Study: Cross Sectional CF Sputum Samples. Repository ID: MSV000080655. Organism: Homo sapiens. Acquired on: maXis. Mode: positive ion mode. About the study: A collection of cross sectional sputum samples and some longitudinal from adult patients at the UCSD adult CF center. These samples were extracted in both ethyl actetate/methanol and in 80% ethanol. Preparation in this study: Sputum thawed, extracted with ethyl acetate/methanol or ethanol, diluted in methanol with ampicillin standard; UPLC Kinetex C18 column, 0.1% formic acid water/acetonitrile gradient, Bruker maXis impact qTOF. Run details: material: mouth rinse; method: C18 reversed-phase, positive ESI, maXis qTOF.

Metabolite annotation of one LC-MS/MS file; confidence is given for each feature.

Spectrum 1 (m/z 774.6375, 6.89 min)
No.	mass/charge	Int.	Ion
1	184.0717	1000	C9H12O4+•
2	185.0745	247
3	135.1345	149
4	296.2227	149	C17H30NO3+
5	104.1053	147
6	501.0805	142
7	386.7683	140
8	549.9891	140
9	751.5142	138
10	86.0971	135	C5H12N+
What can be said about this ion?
Level 3: PC O-36:1 | C44H88NO7P | [M+H]+. Only the total of carbons and double bonds is known.

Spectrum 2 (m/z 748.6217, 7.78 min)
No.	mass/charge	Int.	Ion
1	184.0715	1000
2	547.3396	215
3	185.0755	131
4	606.5607	131	C35H77NO4P+ loss of C7H10O3
5	124.9401	125
6	177.1321	122
7	720.4096	118
8	109.0985	113
9	197.1121	113
10	309.1886	113
Identity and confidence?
Level 3: PC O-34:0 | C42H86NO7P | [M+H]+.

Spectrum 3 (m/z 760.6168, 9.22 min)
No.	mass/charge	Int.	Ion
1	184.0719	1000	C9H12O4+•
2	125.0043	144
3	219.1721	125
4	131.0591	121
5	133.9767	117
6	141.1314	117
7	760.6123	117	C43H87NO7P+ precursor
8	346.2070	112
9	615.5791	112
10	234.9363	108
What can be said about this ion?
[M+H]+ of PC O-35:1, C43H86NO7P (rule-based lipid annotation).

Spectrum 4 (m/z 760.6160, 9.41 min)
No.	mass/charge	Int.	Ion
1	184.0723	1000	C5H15NO4P+
2	186.0756	171
3	373.0301	166
4	496.3713	157
5	367.3273	153
6	392.8685	148
7	124.9959	146
8	760.6111	144
9	117.1445	137
10	216.9316	137
Identity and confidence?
[M+H]+ of PC O-35:1, C43H86NO7P (rule-based lipid annotation).

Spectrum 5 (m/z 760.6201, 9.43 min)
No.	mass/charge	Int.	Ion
1	184.0725	1000	C5H15NO4P+
2	172.1020	133
3	190.0212	119
4	176.0651	100
5	617.6281	100
6	339.2818	99
7	226.9559	93
8	368.3221	89
9	195.0469	88
10	480.5546	88
Annotation?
Level 3: PC O-35:1 | C43H86NO7P | [M+H]+.
